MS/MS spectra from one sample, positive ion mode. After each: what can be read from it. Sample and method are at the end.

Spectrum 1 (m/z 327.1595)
163.0746; 1.00 C10H11O2+ / 164.0817; 0.87 / 107.0489; 0.53 C7H7O+ / 162.0668; 0.49 C10H10O2+• / 103.0539; 0.47 C8H7+ / 149.0604; 0.42 C9H9O2+ / 131.0488; 0.38 C9H7O+ / 135.0806; 0.26 C9H11O+ / 133.0637; 0.22 / 286.1208; 0.20 C17H18O4+•
Interpretation: Ion formula C20H23O4+; adduct and structure open. It comes off at 6.0 min.

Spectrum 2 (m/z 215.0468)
107.0490; 1.00 C7H7O+ / 119.0492; 0.50 C8H7O+ (loss of C2H5ClO2) / 147.0439; 0.47 C9H7O2+ (loss of CH5ClO) / 91.0540; 0.46 C7H7+ / 137.0585; 0.18 / 151.0391; 0.12 C8H7O3+ (loss of C2H5Cl) / 155.0265; 0.11 C8H8ClO+ (loss of C2H4O2) / 161.0589; 0.10 C10H9O2+ (loss of H3ClO) / 166.0635; 0.09 / 109.0283; 0.08 C6H5O2+
Interpretation: Likely formula C10H11ClO3 ([M+H]+, ion C10H12ClO3+). It comes off at 6.1 min.
Ranked candidates for C10H11ClO3 [M+H]+: COc1cc(CC(=O)CCl)ccc1O (in silico): 12% | not listed: 88%

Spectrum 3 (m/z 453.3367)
201.1638; 1.00 C15H21+ / 189.1635; 0.65 C14H21+ / 219.1742; 0.54 C15H23O+ / 407.3304; 0.47 C29H43O+ (loss of CH2O2) / 187.1483; 0.45 C14H19+ / 159.1164; 0.38 C12H15+ / 119.0853; 0.37 C9H11+ / 133.1012; 0.37 C10H13+ / 215.1789; 0.36 C16H23+ / 121.1007; 0.33 C9H13+
Interpretation: Ion formula C30H45O3+; adduct and structure open. Likely class: Prenol lipids. It comes off at 6.1 min.

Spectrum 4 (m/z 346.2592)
251.2009; 1.00 C16H27O2+ (loss of C2H9NO3) / 269.2104; 0.27 C16H29O3+ (loss of C2H7NO2) / 233.1917; 0.25 / 109.0997; 0.16 / 121.1012; 0.13 C9H13+ / 215.1788; 0.11 C16H23+ / 252.2044; 0.11 / 95.0856; 0.10 C7H11+ / 139.1115; 0.09 C9H15O+ / 123.1154; 0.06
Interpretation: Likely formula C18H32O5 ([M+NH4]+, ion C18H36NO5+). It comes off at 6.4 min.
Ranked candidates for C18H32O5 [M+NH4]+: CC(=O)OCCCCCCCC(=O)CCCCCCCC(=O)O (in silico): 12% | not listed: 88%

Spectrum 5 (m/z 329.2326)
251.2005; 1.00 C16H27O2+ (loss of C2H6O3) / 121.1013; 0.35 C9H13+ / 233.1902; 0.31 C16H25O+ (loss of C2H8O4) / 109.1002; 0.29 C8H13+ / 125.0973; 0.28 / 135.1170; 0.21 C10H15+ / 107.0855; 0.20 C8H11+ / 95.0858; 0.20 C7H11+ / 269.2113; 0.19 C16H29O3+ (loss of C2H4O2) / 215.1802; 0.18 C16H23+
Interpretation: Likely formula C18H32O5 ([M+H]+, ion C18H33O5+). It comes off at 6.4 min.
Ranked candidates for C18H32O5 [M+H]+: CC(=O)OCCCCCCCC(=O)CCCCCCCC(=O)O (in silico): 12% | CC(=O)OCCCCCCC(=O)CCCCCCCCC(=O)O (in silico): 3% | not listed: 85%

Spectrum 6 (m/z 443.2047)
443.2050; 1.00 C23H32NaO7+ precursor / 279.1570; 0.87 C14H24NaO4+ / 280.1630; 0.21 / 441.2585; 0.08 / 187.0347; 0.06 / 147.0423; 0.06 C7H8NaO2+ / 203.1741; 0.05 / 107.0857; 0.04 C8H11+
Interpretation: Ion formula C23H32NaO7+; adduct and structure open. Likely class: Cinnamic acids and derivatives. It comes off at 6.8 min.

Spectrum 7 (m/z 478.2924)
337.2738; 1.00 C21H37O3+ / 338.2790; 0.39 / 306.2829; 0.26 / 277.2181; 0.17 / 285.0778; 0.11 / 315.0888; 0.10 / 131.0500; 0.09 C9H7O+ / 109.1020; 0.09 C8H13+ / 133.1025; 0.09 / 313.0714; 0.09
Interpretation: LPE 18:2, C23H44NO7P, [M+H]+; lysophosphatidylethanolamine by its class-specific fragments. It comes off at 6.8 min.

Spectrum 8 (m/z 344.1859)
257.0812; 1.00 C15H13O4+ (loss of C5H13N) / 286.1195; 0.93 C17H18O4+• / 239.0700; 0.63 / 271.0966; 0.37 C16H15O4+ (loss of C4H11N) / 254.0944; 0.23 C16H14O3+• / 207.0440; 0.14 / 258.0845; 0.13 / 287.1230; 0.11 / 253.0860; 0.11 / 211.0764; 0.09
Interpretation: Likely formula C20H22O4 ([M+NH4]+, ion C20H26NO4+). It comes off at 6.9 min.
Ranked candidates for C20H22O4 [M+NH4]+: Dehydrodieugenol, C=CCc1cc(OC)c(O)c(-c2cc(CC=C)cc(OC)c2O)c1: 49% | C=CCc1cc(OC)c(O)cc1-c1cc(O)c(OC)cc1CC=C: 5% | C=CCc1cc(OC)c(O)c(-c2cc(CC=C)c(O)c(OC)c2)c1: 5% | C=CCc1cc(O)c(O)c(-c2cc(CC=C)cc(OC)c2OC)c1: 3% | C=CCc1cc(-c2cc(CC=C)c(O)c(OC)c2)cc(OC)c1O: 3% | not listed: 35%

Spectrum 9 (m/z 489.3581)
443.3531; 1.00 C29H47O3+ (loss of CH2O2) / 177.0542; 0.48 C10H9O3+ / 444.3545; 0.25 / 279.2329; 0.20 / 201.1630; 0.18 C15H21+ / 145.0300; 0.14 / 205.1597; 0.13 / 95.0871; 0.10 / 145.1047; 0.08 / 133.0999; 0.08
Interpretation: Likely formula C30H48O5 ([M+H]+, ion C30H49O5+). It comes off at 6.9 min.
Ranked candidates for C30H48O5 [M+H]+: euscaphic acid, CC1CCC2(C(=O)O)CCC3(C)C(=CCC4C5(C)CC(O)C(O)C(C)(C)C5CCC43C)C2C1(C)O: 38% | not listed: 62%

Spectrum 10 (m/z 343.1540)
137.0594; 1.00 C8H9O2+ / 272.1045; 0.54 C16H16O4+• / 177.0909; 0.23 C11H13O2+ / 189.0905; 0.15 C12H13O2+ / 147.0442; 0.15 C9H7O2+ / 163.0749; 0.12 C10H11O2+ / 148.0513; 0.09 / 174.0668; 0.09 / 119.0490; 0.08 C8H7O+ / 273.1074; 0.08
Interpretation: Ion formula C20H23O5+; adduct and structure open. It comes off at 7.1 min.

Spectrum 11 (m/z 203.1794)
147.1167; 1.00 C11H15+ (loss of C4H8) / 105.0698; 0.88 C8H9+ (loss of C7H14) / 119.0851; 0.67 C9H11+ (loss of C6H12) / 91.0539; 0.36 C7H7+ / 133.1008; 0.30 C10H13+ (loss of C5H10) / 95.0855; 0.26 C7H11+ / 107.0870; 0.26 / 93.0695; 0.21 C7H9+ / 121.1029; 0.17 / 148.1221; 0.17
Interpretation: Ion formula C15H23+; adduct and structure open. It comes off at 7.1 min.

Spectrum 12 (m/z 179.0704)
91.0539; 1.00 C7H7+ (loss of C3H4O3) / 119.0483; 0.24 C8H7O+ (loss of C2H4O2) / 107.0507; 0.18 / 108.0574; 0.15 C7H8O+• / 151.0740; 0.13 / 147.0434; 0.12 C9H7O2+ (loss of CH4O) / 118.0408; 0.10 / 105.0445; 0.09 / 79.0552; 0.09 / 136.0527; 0.09
Interpretation: Likely formula C10H10O3 ([M+H]+, ion C10H11O3+). It comes off at 7.1 min.

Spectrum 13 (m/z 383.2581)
137.0593; 1.00 C8H9O2+ / 147.1155; 0.22 / 203.1796; 0.15 C15H23+ / 133.1000; 0.08 / 105.0716; 0.07 / 131.0469; 0.07 / 151.0397; 0.07 C8H7O3+ / 177.0892; 0.07 / 123.1182; 0.06 / 95.0835; 0.06
Interpretation: Ion formula C25H35O3+; adduct and structure open. It comes off at 7.5 min.

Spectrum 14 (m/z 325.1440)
269.0806; 1.00 C16H13O4+ (loss of C4H8) / 284.1050; 0.56 C17H16O4+• / 293.1158; 0.33 C19H17O3+ (loss of CH4O) / 270.0842; 0.23 / 252.0747; 0.20 / 137.0584; 0.19 / 237.0520; 0.16 / 241.0851; 0.13 C15H13O3+ (loss of C5H8O) / 162.0652; 0.11 / 294.1213; 0.10
Interpretation: Ion formula C20H21O4+; adduct and structure open. It comes off at 7.6 min.

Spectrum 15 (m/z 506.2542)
137.0596; 1.00 C8H9O2+ / 163.0752; 0.38 C10H11O2+ / 325.1438; 0.33 C20H21O4+ / 284.1052; 0.28 C17H16O4+• / 177.0905; 0.15 C11H13O2+ / 201.0895; 0.11 / 164.0830; 0.10 C10H12O2+• / 326.1487; 0.08 / 293.1166; 0.08 C19H17O3+ / 138.0643; 0.08
Interpretation: Likely formula C30H32O6 ([M+NH4]+, ion C30H36NO6+). It comes off at 7.8 min.
Ranked candidates for C30H32O6 [M+NH4]+: C=CCc1ccc(OCC2c3cc(CC=C)cc(OC)c3OC2c2ccc(O)c(OC)c2)c(OC)c1: 14% | not listed: 86%

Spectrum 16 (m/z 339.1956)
228.0779; 1.00 C14H12O3+• / 217.0858; 0.75 C13H13O3+ / 255.1015; 0.70 C16H15O3+ (loss of C6H12) / 229.0850; 0.52 C14H13O3+ / 215.0702; 0.48 C13H11O3+ / 189.0913; 0.41 C12H13O2+ / 213.0550; 0.36 C13H9O3+ / 241.0855; 0.25 C15H13O3+ (loss of C7H14) / 201.0912; 0.21 C13H13O2+ / 214.0618; 0.19 C13H10O3+•
Interpretation: Tentative composition C22H27O3+. It comes off at 8.2 min.

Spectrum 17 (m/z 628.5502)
439.3785; 1.00 C27H51O4+ / 355.2823; 0.75 / 383.3169; 0.72 C23H43O4+ / 467.4068; 0.51 / 411.3478; 0.43 C25H47O4+ / 440.3813; 0.34 / 155.1420; 0.26 C10H19O+ / 355.0685; 0.19 / 127.1129; 0.18 / 356.2854; 0.18
Interpretation: triacylglycerol; TG 34:0; C37H70O6; [M+NH4]+. It comes off at 9.5 min.

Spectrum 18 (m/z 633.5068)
633.5065; 1.00 C37H70NaO6+ precursor / 439.3780; 0.11 C27H51O4+ / 355.2825; 0.10 C19H40NaO4+ / 411.3470; 0.07 C25H47O4+ / 467.4095; 0.07 C29H55O4+ / 377.2718; 0.05 / 383.3215; 0.05 / 440.3830; 0.04 / 127.1124; 0.04 C8H15O+ / 489.3926; 0.03 C29H54NaO4+
Interpretation: Tentative composition C37H70NaO6+. It comes off at 9.7 min.

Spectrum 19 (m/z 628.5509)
355.2854; 1.00 C21H39O4+ / 495.4410; 0.83 C31H59O4+ / 411.3487; 0.51 / 383.3182; 0.35 / 356.2883; 0.24 / 439.3795; 0.24 C27H51O4+ / 496.4475; 0.22 / 327.2533; 0.22 C19H35O4+ / 412.3507; 0.21 / 99.0781; 0.16
Interpretation: Lipid: TG 34:0 (C37H70O6, [M+NH4]+). It comes off at 10.1 min.

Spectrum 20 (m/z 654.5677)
355.2868; 1.00 C24H37NO+• / 521.4584; 0.58 / 437.3592; 0.53 / 356.2873; 0.52 / 383.3213; 0.42 / 465.3922; 0.35 C29H53O4+ / 493.4248; 0.29 C31H57O4+ / 522.4490; 0.26 / 155.1425; 0.24 C10H19O+ / 409.3287; 0.19
Interpretation: Ion formula C39H76NO6+; adduct and structure open. It comes off at 10.3 min.

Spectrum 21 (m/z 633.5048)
633.5059; 1.00 C37H70NaO6+ precursor / 355.2842; 0.16 C21H39O4+ / 523.4717; 0.13 C33H63O4+ / 383.3168; 0.11 C23H43O4+ / 377.2668; 0.07 C21H38NaO4+ / 524.4787; 0.07 / 545.4555; 0.06 / 405.3001; 0.06 / 384.3172; 0.05 / 211.2069; 0.04
Interpretation: Likely formula C37H70O6 ([M+Na]+, ion C37H70NaO6+). Likely class: Glycerolipids. It comes off at 10.5 min.

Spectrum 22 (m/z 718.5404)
577.5175; 1.00 C37H69O4+ / 578.5247; 0.38 C33H73NO4P+ / 184.0721; 0.35 C9H12O4+• / 239.2385; 0.09 / 216.9212; 0.09 / 579.5269; 0.08 / 226.9505; 0.08 / 265.2516; 0.07 C18H33O+ / 158.9645; 0.07 / 320.8666; 0.05
Interpretation: Ion formula C39H77NO8P+; adduct and structure open. Likely class: Glycerophospholipids. It comes off at 13.1 min.

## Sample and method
Source given for the study: food metagenome
Acquired on: maXis
Study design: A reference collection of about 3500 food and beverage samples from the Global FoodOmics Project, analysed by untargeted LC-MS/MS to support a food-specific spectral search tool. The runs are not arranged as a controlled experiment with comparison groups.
Material: food and beverage
Extract: ethanol
Method: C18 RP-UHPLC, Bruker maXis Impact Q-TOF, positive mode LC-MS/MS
Data set: Global Foodomics dataset 3500
Accession: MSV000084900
